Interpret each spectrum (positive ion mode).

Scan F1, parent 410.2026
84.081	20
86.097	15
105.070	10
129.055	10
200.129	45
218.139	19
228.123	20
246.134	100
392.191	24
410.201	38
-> Composition C17H32NO10+; not identified further. Elutes at 1.0 min.
Assigned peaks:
- 84.081 = C5H10N+
- 86.097 = C5H12N+
- 105.070 = C8H9+
- 129.055 = C6H9O3+
- 200.129 = C10H18NO3+
- 218.139 = C10H20NO4+
- 228.123 = C11H18NO4+
- 246.134 = C11H20NO5+
- 392.191 = C17H30NO9+ loss of H2O
- 410.201 = C17H32NO10+ (precursor)

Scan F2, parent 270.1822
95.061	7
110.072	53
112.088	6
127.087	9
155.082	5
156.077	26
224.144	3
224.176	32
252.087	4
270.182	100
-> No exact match. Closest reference: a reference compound, CCCCCC(CC)NC(Cc1cnc[nH]1)C(=O)O ([M+H]+ 268.2020), shifted by +1.9793 (+O -CH2). 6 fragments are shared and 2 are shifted. Ion C13H24N3O3+, neutral C13H23N3O3. The formula is firmer than the structure. Elutes at 1.0 min.
Assigned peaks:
- 95.061 = C5H7N2+
- 110.072 = C5H8N3+
- 112.088 = C5H10N3+
- 156.077 = C6H10N3O2+
- 224.176 = C12H22N3O+ loss of CH2O2
- 270.182 = C13H24N3O3+ (precursor)

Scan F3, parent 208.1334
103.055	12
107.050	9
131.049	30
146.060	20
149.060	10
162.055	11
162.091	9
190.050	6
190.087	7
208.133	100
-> Composition C12H18NO2+; not identified further. Elutes at 1.1 min.
Assigned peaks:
- 103.055 = C8H7+
- 107.050 = C7H7O+
- 131.049 = C9H7O+ loss of C3H11NO
- 146.060 = C9H8NO+ loss of C3H10O
- 149.060 = C9H9O2+ loss of C3H9N
- 162.091 = C10H12NO+ loss of C2H6O
- 208.133 = C12H18NO2+ (precursor)

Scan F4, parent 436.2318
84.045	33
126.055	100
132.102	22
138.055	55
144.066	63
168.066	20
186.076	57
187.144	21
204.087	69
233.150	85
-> C18H34N3O9+; most likely C18H33N3O9 as [M+H]+. No structure assigned. Elutes at 1.1 min.
Chance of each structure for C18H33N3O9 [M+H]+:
- 0.10 CC(=O)NC1C(OC(C)C(N)C(=O)NC(CC(C)C)C(=O)O)OC(CO)C(O)C1O (in silico)
- 0.06 CCC(C)C(NC(=O)C(N)C(C)OC1OC(CO)C(O)C(O)C1NC(C)=O)C(=O)O (in silico)
- 0.84 none of these
Assigned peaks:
- 84.045 = C4H6NO+
- 126.055 = C6H8NO2+
- 132.102 = C6H14NO2+
- 138.055 = C7H8NO2+
- 144.066 = C6H10NO3+
- 168.066 = C8H10NO3+
- 186.076 = C8H12NO4+
- 187.144 = C9H19N2O2+
- 204.087 = C8H14NO5+
- 233.150 = C10H21N2O4+

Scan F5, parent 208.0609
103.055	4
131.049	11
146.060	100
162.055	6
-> Composition C10H10NO4+; not identified further. Elutes at 1.1 min.
Assigned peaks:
- 103.055 = C8H7+
- 131.049 = C9H7O+ loss of CH3NO3
- 146.060 = C9H8NO+ loss of CH2O3
- 162.055 = C9H8NO2+ loss of CH2O2

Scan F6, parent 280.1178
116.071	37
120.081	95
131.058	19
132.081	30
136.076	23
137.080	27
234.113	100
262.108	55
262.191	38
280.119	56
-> Composition C14H18NO5+; not identified further. Likely class: Carboxylic acids and derivatives. Elutes at 1.2 min.
Assigned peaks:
- 116.071 = C5H10NO2+
- 120.081 = C8H10N+
- 132.081 = C9H10N+
- 136.076 = C8H10NO+
- 234.113 = C13H16NO3+ loss of CH2O2
- 262.108 = C14H16NO4+ loss of H2O
- 280.119 = C14H18NO5+ (precursor)

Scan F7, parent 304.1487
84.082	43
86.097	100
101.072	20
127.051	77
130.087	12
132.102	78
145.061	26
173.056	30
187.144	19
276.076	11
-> C12H22N3O6+; most likely C12H21N3O6 as [M+H]+. No structure assigned. Elutes at 1.2 min.
Chance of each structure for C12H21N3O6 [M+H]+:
- 0.11 Gly-Asp-Leu, CC(C)CC(NC(=O)C(CC(=O)O)NC(=O)CN)C(=O)O
- 0.11 Gly-Asp-Ile, CCC(C)C(NC(=O)C(CC(=O)O)NC(=O)CN)C(=O)O
- 0.78 none of these
Assigned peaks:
- 84.082 = C5H10N+
- 86.097 = C5H12N+
- 101.072 = C4H9N2O+
- 127.051 = C5H7N2O2+
- 130.087 = C6H12NO2+
- 132.102 = C6H14NO2+
- 145.061 = C5H9N2O3+
- 173.056 = C6H9N2O4+
- 187.144 = C9H19N2O2+

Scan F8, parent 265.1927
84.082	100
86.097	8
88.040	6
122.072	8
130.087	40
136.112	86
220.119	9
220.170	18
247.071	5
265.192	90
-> Composition C15H25N2O2+; not identified further. Elutes at 1.3 min.
Assigned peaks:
- 84.082 = C5H10N+
- 86.097 = C5H12N+
- 88.040 = C3H6NO2+
- 130.087 = C6H12NO2+
- 136.112 = C9H14N+
- 220.170 = C14H22NO+ loss of CH3NO
- 265.192 = C15H25N2O2+ (precursor)

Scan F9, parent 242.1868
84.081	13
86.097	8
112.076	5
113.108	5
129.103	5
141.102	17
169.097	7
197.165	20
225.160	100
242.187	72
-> C12H24N3O2+; most likely C12H23N3O2 as [M+H]+. No structure assigned. Elutes at 1.4 min.
Chance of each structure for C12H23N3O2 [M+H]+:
- 0.40 3-(4-aminobutyl)-6-(2-methylpropyl)piperazine-2,5-dione, CC(C)CC1NC(=O)C(CCCCN)NC1=O
- 0.10 3-(4-aminobutyl)-6-[(2S)-butan-2-yl]piperazine-2,5-dione, CCC(C)C1NC(=O)C(CCCCN)NC1=O (in silico)
- 0.50 none of these
Assigned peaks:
- 84.081 = C5H10N+
- 86.097 = C5H12N+
- 112.076 = C6H10NO+
- 113.108 = C6H13N2+
- 129.103 = C6H13N2O+
- 141.102 = C7H13N2O+
- 169.097 = C8H13N2O2+ loss of C4H11N
- 197.165 = C11H21N2O+ loss of CH3NO
- 225.160 = C12H21N2O2+ loss of NH3
- 242.187 = C12H24N3O2+ (precursor)

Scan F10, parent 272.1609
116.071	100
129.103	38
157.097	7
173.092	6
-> Ion formula probably C12H22N3O4+. Elutes at 1.4 min.
Assigned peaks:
- 116.071 = C5H10NO2+
- 129.103 = C6H13N2O+
- 157.097 = C7H13N2O2+
- 173.092 = C7H13N2O3+ loss of C5H9NO

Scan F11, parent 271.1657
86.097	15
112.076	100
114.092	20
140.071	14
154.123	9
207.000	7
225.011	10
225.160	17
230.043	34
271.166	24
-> C13H23N2O4+; most likely C13H22N2O4 as [M+H]+. No structure assigned. Likely class: Carboxylic acids and derivatives. Elutes at 1.4 min.
Assigned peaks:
- 86.097 = C5H12N+
- 112.076 = C6H10NO+
- 114.092 = C6H12NO+
- 140.071 = C7H10NO2+
- 154.123 = C9H16NO+
- 225.160 = C12H21N2O2+ loss of CH2O2
- 271.166 = C13H23N2O4+ (precursor)

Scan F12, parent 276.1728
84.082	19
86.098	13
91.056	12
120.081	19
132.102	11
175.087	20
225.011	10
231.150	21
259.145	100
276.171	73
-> Composition C15H22N3O2+; not identified further. Elutes at 1.4 min.
Chance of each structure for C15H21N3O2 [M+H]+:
- 0.41 3-(4-aminobutyl)-6-benzylpiperazine-2,5-dione, NCCCCC1NC(=O)C(Cc2ccccc2)NC1=O
- 0.59 none of these
Assigned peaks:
- 120.081 = C8H10N+
- 132.102 = C6H14NO2+
- 175.087 = C10H11N2O+
- 231.150 = C14H19N2O+ loss of CH3NO
- 259.145 = C15H19N2O2+ loss of NH3
- 276.171 = C15H22N3O2+ (precursor)

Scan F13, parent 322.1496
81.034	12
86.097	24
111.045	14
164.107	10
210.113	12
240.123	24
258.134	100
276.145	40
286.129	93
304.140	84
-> C13H24NO8+; most likely C13H23NO8 as [M+H]+. No structure assigned. Elutes at 1.5 min.
Assigned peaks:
- 81.034 = C5H5O+
- 86.097 = C5H12N+
- 111.045 = C6H7O2+
- 164.107 = C10H14NO+
- 210.113 = C11H16NO3+
- 240.123 = C12H18NO4+ loss of CH6O4
- 258.134 = C12H20NO5+ loss of CH2O2 + H2O
- 276.145 = C12H22NO6+ loss of CH2O2
- 286.129 = C13H20NO6+ loss of 2 H2O
- 304.140 = C13H22NO7+ loss of H2O

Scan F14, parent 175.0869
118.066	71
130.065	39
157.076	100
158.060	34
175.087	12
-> C10H11N2O+; most likely C10H10N2O as [M+H]+. No structure assigned. Elutes at 1.5 min.
Chance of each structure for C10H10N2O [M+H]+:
- 0.33 2-amino-1-(1H-indol-3-yl)ethanone, NCC(=O)c1c[nH]c2ccccc12
- 0.67 none of these
Assigned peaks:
- 118.066 = C8H8N+ loss of C2H3NO
- 130.065 = C9H8N+ loss of CH3NO
- 157.076 = C10H9N2+ loss of H2O
- 158.060 = C10H8NO+ loss of NH3
- 175.087 = C10H11N2O+ (precursor)

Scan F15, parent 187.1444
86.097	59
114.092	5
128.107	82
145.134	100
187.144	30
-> N-(5-acetamidopentyl)acetamide, CC(=O)NCCCCCNC(C)=O; C9H18N2O2, [M+H]+. No standard was run. Likely class: Carboxylic acids and derivatives. Elutes at 1.5 min.
Chance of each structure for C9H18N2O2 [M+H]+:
- 0.99 N-(5-acetamidopentyl)acetamide, CC(=O)NCCCCCNC(C)=O
- 0.01 none of these
Assigned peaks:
- 86.097 = C5H12N+
- 114.092 = C6H12NO+ from *CCCCNC(C)=O
- 128.107 = C7H14NO+ from *CCCCCNC(C)=O
- 145.134 = C7H17N2O+ loss of C2H2O
- 187.144 = C9H19N2O2+ (precursor)

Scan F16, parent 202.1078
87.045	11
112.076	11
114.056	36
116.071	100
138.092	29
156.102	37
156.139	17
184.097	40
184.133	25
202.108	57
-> Composition C9H16NO4+; not identified further. Elutes at 1.5 min.
Assigned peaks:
- 87.045 = C4H7O2+
- 112.076 = C6H10NO+ loss of C3H6O3
- 114.056 = C5H8NO2+ loss of C4H8O2
- 116.071 = C5H10NO2+ loss of C4H6O2
- 138.092 = C8H12NO+ loss of CH2O2 + H2O
- 156.102 = C8H14NO2+ loss of CH2O2
- 184.097 = C9H14NO3+ loss of H2O
- 202.108 = C9H16NO4+ (precursor)

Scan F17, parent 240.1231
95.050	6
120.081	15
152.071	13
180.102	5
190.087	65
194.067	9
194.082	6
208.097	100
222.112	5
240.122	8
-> C12H18NO4+; most likely C12H17NO4 as [M+H]+. No structure assigned. Elutes at 1.6 min.
Assigned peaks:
- 95.050 = C6H7O+
- 120.081 = C8H10N+
- 152.071 = C8H10NO2+ loss of C4H8O2
- 180.102 = C10H14NO2+ loss of C2H4O2
- 190.087 = C11H12NO2+ loss of CH6O2
- 194.082 = C10H12NO3+ loss of C2H6O
- 208.097 = C11H14NO3+ loss of CH4O
- 222.112 = C12H16NO3+ loss of H2O
- 240.122 = C12H18NO4+ (precursor)

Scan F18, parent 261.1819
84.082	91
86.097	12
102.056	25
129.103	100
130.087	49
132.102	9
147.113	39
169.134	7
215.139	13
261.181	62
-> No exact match. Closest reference: Lys-C4:0, CCCC(=O)NC(CCCCN)C(=O)O ([M+H]+ 217.1547), shifted by +44.0262 (+C2H4O). (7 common, 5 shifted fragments) That gives C12H24N2O4 ([M+H]+). The link is tentative. Elutes at 1.7 min.
Assigned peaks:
- 84.082 = C5H10N+
- 86.097 = C5H12N+
- 129.103 = C6H13N2O+
- 130.087 = C6H12NO2+
- 132.102 = C6H14NO2+
- 147.113 = C6H15N2O2+
- 261.181 = C12H25N2O4+ (precursor)

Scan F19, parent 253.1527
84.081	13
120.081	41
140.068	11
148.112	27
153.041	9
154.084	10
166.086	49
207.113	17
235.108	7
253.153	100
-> C11H22N2NaO3+; most likely C11H22N2O3 as [M+Na]+. No structure assigned. Another ion of the same compound would help confirm this. Elutes at 1.7 min.
Assigned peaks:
- 84.081 = C5H10N+
- 120.081 = C8H10N+
- 140.068 = C5H11NNaO2+
- 148.112 = C10H14N+
- 154.084 = C6H13NNaO2+ loss of C5H9NO
- 166.086 = C9H12NO2+ loss of C2H10NNaO
- 253.153 = C11H22N2NaO3+ (precursor)

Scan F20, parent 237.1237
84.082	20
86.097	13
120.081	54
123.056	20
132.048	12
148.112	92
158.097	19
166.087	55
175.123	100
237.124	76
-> C12H17N2O3+; most likely C12H16N2O3 as [M+H]+. No structure assigned. Elutes at 1.7 min.
Chance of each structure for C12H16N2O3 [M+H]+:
- 0.17 Ala-phe, CC(N)C(=O)NC(Cc1ccccc1)C(=O)O
- 0.83 none of these
Assigned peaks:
- 84.082 = C5H10N+
- 86.097 = C5H12N+
- 120.081 = C8H10N+
- 123.056 = C6H7N2O+
- 148.112 = C10H14N+ loss of C2H3NO3
- 158.097 = C11H12N+ loss of CH5NO3
- 166.087 = C9H12NO2+ loss of C3H5NO
- 175.123 = C11H15N2+ loss of CH2O3
- 237.124 = C12H17N2O3+ (precursor)

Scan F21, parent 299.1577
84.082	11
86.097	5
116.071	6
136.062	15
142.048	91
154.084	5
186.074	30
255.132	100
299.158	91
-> Composition C12H24N2NaO5+; not identified further. Another ion of the same compound would help confirm this. Elutes at 1.8 min.
Assigned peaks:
- 84.082 = C5H10N+
- 86.097 = C5H12N+
- 116.071 = C5H10NO2+
- 142.048 = C4H9NNaO3+
- 154.084 = C6H13NNaO2+
- 186.074 = C6H13NNaO4+
- 255.132 = C10H20N2NaO4+ loss of C2H4O
- 299.158 = C12H24N2NaO5+ (precursor)

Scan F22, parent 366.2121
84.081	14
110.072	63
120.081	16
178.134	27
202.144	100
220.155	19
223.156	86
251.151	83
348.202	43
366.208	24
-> Formula only (level 4): ion C16H32NO8+; adduct uncertain. Elutes at 1.9 min.
Assigned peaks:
- 84.081 = C5H10N+
- 120.081 = C8H10N+
- 202.144 = C10H20NO3+
- 220.155 = C10H22NO4+
- 223.156 = C10H23O5+
- 251.151 = C11H23O6+
- 348.202 = C16H30NO7+ loss of H2O

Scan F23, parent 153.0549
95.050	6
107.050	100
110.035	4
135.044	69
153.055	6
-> C8H9O3+; most likely C8H8O3 as [M+H]+. No structure assigned. Elutes at 1.9 min.
Chance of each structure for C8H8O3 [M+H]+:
- 0.13 2,4'-dihydroxyacetophenone, O=C(CO)c1ccc(O)cc1
- 0.04 2',4'-dihydroxyacetophenone, CC(=O)c1ccc(O)cc1O
- 0.83 none of these
Assigned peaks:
- 95.050 = C6H7O+ loss of C2H2O2
- 107.050 = C7H7O+ loss of CH2O2
- 135.044 = C8H7O2+ loss of H2O
- 153.055 = C8H9O3+ (precursor)

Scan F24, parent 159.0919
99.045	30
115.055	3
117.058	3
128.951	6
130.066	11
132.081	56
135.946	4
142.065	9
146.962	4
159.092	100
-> Composition C10H11N2+; not identified further. Elutes at 2.0 min.
Assigned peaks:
- 115.055 = C9H7+ loss of CH4N2
- 130.066 = C9H8N+ loss of CH3N
- 132.081 = C9H10N+ loss of HCN
- 142.065 = C10H8N+ loss of NH3
- 159.092 = C10H11N2+ (precursor)

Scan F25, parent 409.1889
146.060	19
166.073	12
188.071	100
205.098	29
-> Composition C22H25N4O4+; not identified further. Elutes at 2.1 min.
Chance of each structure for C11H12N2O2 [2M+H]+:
- 0.30 Tryptophan, NC(Cc1c[nH]c2ccccc12)C(=O)O
- 0.70 none of these
Assigned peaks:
- 146.060 = C9H8NO+
- 188.071 = C11H10NO2+
- 205.098 = C11H13N2O2+

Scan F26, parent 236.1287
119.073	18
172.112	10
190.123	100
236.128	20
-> C13H18NO3+; most likely C13H17NO3 as [M+H]+. No structure assigned. Elutes at 2.1 min.
Chance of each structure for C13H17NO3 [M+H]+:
- 0.19 CC(=O)C(C)NC(Cc1ccccc1)C(=O)O (in silico)
- 0.81 none of these
Assigned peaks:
- 119.073 = C8H9N+•
- 172.112 = C12H14N+ loss of CH2O2 + H2O
- 190.123 = C12H16NO+ loss of CH2O2
- 236.128 = C13H18NO3+ (precursor)

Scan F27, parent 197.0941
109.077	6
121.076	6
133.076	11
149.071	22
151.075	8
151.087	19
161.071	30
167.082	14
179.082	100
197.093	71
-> C9H13N2O3+; most likely C9H12N2O3 as [M+H]+. No structure assigned. Elutes at 2.2 min.
Assigned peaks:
- 109.077 = C6H9N2+ loss of C3H4O3
- 121.076 = C7H9N2+ loss of C2H4O3
- 133.076 = C8H9N2+ loss of CH2O2 + H2O
- 149.071 = C8H9N2O+ loss of CH4O2
- 151.087 = C8H11N2O+ loss of CH2O2
- 161.071 = C9H9N2O+ loss of 2 H2O
- 167.082 = C8H11N2O2+ loss of CH2O
- 179.082 = C9H11N2O2+ loss of H2O
- 197.093 = C9H13N2O3+ (precursor)

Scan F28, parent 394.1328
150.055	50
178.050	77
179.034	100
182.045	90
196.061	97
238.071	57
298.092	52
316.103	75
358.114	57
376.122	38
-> C15H24NO11+; most likely C15H23NO11 as [M+H]+. No structure assigned. Elutes at 2.2 min.
Chance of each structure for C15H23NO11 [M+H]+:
- 0.24 CC(=O)NC1C(O)CC(O)(C(=O)O)OC1C(OC(C)=O)C(O)COC(C)=O
- 0.07 CC(=O)NC1C(O)CC(O)(C(=O)O)OC1C(O)C(COC(C)=O)OC(C)=O
- 0.04 CC(=O)NC(C(O)CC(=O)C(=O)O)C(O)C(OC(C)=O)C(O)COC(C)=O
- 0.65 none of these
Assigned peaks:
- 150.055 = C8H8NO2+
- 178.050 = C9H8NO3+
- 179.034 = C9H7O4+
- 182.045 = C8H8NO4+
- 196.061 = C9H10NO4+
- 298.092 = C13H16NO7+ loss of C2H8O4
- 316.103 = C13H18NO8+ loss of C2H6O3
- 358.114 = C15H20NO9+ loss of 2 H2O

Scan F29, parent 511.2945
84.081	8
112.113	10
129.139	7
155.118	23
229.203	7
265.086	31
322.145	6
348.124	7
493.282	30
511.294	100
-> C28H39N4O5+; most likely C28H38N4O5 as [M+H]+. No structure assigned. Elutes at 2.2 min.
Assigned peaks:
- 84.081 = C5H10N+
- 112.113 = C7H14N+
- 129.139 = C7H17N2+
- 155.118 = C8H15N2O+
- 229.203 = C11H25N4O+
- 265.086 = C17H13O3+
- 322.145 = C20H20NO3+
- 493.282 = C28H37N4O4+ loss of H2O
- 511.294 = C28H39N4O5+ (precursor)

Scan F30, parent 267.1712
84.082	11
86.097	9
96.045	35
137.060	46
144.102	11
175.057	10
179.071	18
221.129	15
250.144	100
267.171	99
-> Ion formula probably C14H23N2O3+. Elutes at 2.3 min.
Chance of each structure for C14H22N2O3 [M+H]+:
- 0.14 COc1cc(CCC(=O)NCCCCN)ccc1O
- 0.86 none of these
Assigned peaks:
- 84.082 = C5H10N+
- 86.097 = C5H12N+
- 96.045 = C5H6NO+
- 137.060 = C8H9O2+
- 144.102 = C7H14NO2+
- 179.071 = C10H11O3+ loss of C4H12N2
- 221.129 = C12H17N2O2+ loss of C2H6O
- 250.144 = C14H20NO3+ loss of NH3
- 267.171 = C14H23N2O3+ (precursor)

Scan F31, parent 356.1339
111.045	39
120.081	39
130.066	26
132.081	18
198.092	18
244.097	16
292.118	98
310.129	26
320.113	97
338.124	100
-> C16H22NO8+; most likely C16H21NO8 as [M+H]+. No structure assigned. Likely class: Carboxylic acids and derivatives. Elutes at 2.3 min.
Chance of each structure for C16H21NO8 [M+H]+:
- 0.10 COC1C(C(=O)NC(Cc2ccccc2)C(=O)O)OC(O)C(O)C1O (in silico)
- 0.03 COC1C(O)OC(C(=O)NC(Cc2ccccc2)C(=O)O)C(O)C1O (in silico)
- 0.87 none of these
Assigned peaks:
- 111.045 = C6H7O2+
- 120.081 = C8H10N+
- 130.066 = C9H8N+
- 132.081 = C9H10N+
- 198.092 = C13H12NO+
- 244.097 = C14H14NO3+
- 292.118 = C15H18NO5+ loss of CH2O2 + H2O
- 310.129 = C15H20NO6+ loss of CH2O2
- 320.113 = C16H18NO6+ loss of 2 H2O
- 338.124 = C16H20NO7+ loss of H2O

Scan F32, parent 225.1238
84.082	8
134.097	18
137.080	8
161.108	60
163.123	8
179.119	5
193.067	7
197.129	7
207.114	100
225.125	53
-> C11H17N2O3+; most likely C11H16N2O3 as [M+H]+. No structure assigned. Elutes at 2.4 min.
Assigned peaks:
- 84.082 = C5H10N+
- 134.097 = C9H12N+ loss of C2H5NO3
- 161.108 = C10H13N2+ loss of CH2O2 + H2O
- 163.123 = C10H15N2+ loss of CH2O3
- 179.119 = C10H15N2O+ loss of CH2O2
- 197.129 = C10H17N2O2+ loss of CO
- 207.114 = C11H15N2O2+ loss of H2O
- 225.125 = C11H17N2O3+ (precursor)

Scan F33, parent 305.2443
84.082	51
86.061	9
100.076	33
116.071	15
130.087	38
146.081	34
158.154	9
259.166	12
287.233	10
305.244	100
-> Composition C15H33N2O4+; not identified further. Elutes at 2.4 min.
Chance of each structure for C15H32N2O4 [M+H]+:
- 0.22 2-amino-6-(1,4-dihydroxynonan-3-ylamino)hexanoic acid, CCCCCC(O)C(CCO)NCCCCC(N)C(=O)O
- 0.78 none of these
Assigned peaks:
- 84.082 = C5H10N+
- 86.061 = C4H8NO+
- 100.076 = C5H10NO+
- 116.071 = C5H10NO2+
- 130.087 = C6H12NO2+
- 146.081 = C6H12NO3+
- 158.154 = C9H20NO+
- 287.233 = C15H31N2O3+ loss of H2O
- 305.244 = C15H33N2O4+ (precursor)

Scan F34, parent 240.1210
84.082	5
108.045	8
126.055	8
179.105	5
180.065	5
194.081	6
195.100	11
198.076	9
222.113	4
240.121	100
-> Composition C10H19NNaO4+; not identified further. Another ion of the same compound would help confirm this. Elutes at 2.4 min.
Assigned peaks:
- 84.082 = C5H10N+
- 108.045 = C6H6NO+
- 126.055 = C6H8NO2+
- 179.105 = C9H16NaO2+ loss of CH3NO2
- 195.100 = C9H16NaO3+ loss of CH3NO
- 240.121 = C10H19NNaO4+ (precursor)

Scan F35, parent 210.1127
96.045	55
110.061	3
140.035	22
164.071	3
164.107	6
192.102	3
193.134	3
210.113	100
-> Composition C11H16NO3+; not identified further. Elutes at 2.4 min.
Assigned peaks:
- 96.045 = C5H6NO+
- 110.061 = C6H8NO+
- 140.035 = C6H6NO3+ loss of C5H10
- 164.071 = C9H10NO2+ loss of C2H6O
- 164.107 = C10H14NO+ loss of CH2O2
- 192.102 = C11H14NO2+ loss of H2O
- 210.113 = C11H16NO3+ (precursor)

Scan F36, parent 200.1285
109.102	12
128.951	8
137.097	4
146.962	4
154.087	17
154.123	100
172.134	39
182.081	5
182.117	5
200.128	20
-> Composition C10H18NO3+; not identified further. Elutes at 2.4 min.
Assigned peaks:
- 109.102 = C8H13+ loss of C2H5NO3
- 137.097 = C9H13O+ loss of CH5NO2
- 154.087 = C8H12NO2+ loss of C2H6O
- 154.123 = C9H16NO+ loss of CH2O2
- 172.134 = C9H18NO2+ loss of CO
- 182.117 = C10H16NO2+ loss of H2O
- 200.128 = C10H18NO3+ (precursor)

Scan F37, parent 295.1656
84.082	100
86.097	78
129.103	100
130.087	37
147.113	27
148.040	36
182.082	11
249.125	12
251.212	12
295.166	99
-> Composition C15H23N2O4+; not identified further. Elutes at 2.5 min.
Assigned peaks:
- 84.082 = C5H10N+
- 86.097 = C5H12N+
- 129.103 = C6H13N2O+
- 130.087 = C6H12NO2+
- 147.113 = C6H15N2O2+
- 148.040 = C8H6NO2+
- 182.082 = C9H12NO3+
- 249.125 = C13H17N2O3+ loss of C2H6O
- 295.166 = C15H23N2O4+ (precursor)

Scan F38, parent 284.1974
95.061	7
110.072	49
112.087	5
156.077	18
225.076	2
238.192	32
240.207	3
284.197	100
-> Level 3: related to the [M+H]+ ion of a known compound, CCCCCC(CC)NC(Cc1cnc[nH]1)C(=O)O, with +O (+15.9949 Da). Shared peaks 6, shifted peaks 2. So [M+H]+ of C14H25N3O3. Most simply an extra oxygen (hydroxylated or oxidized form), position undetermined. Elutes at 2.5 min.
Assigned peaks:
- 95.061 = C5H7N2+
- 110.072 = C5H8N3+
- 112.087 = C5H10N3+
- 156.077 = C6H10N3O2+
- 238.192 = C13H24N3O+ loss of CH2O2
- 240.207 = C13H26N3O+ loss of CO2
- 284.197 = C14H26N3O3+ (precursor)

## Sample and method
Sample origin: Mus musculus
Instrument: Q Exactive
Study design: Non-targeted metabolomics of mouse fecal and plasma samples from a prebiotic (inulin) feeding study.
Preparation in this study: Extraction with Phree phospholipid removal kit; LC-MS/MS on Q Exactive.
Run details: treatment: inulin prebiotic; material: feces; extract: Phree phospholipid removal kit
Dataset: Plasma and Fecal Samples
Repository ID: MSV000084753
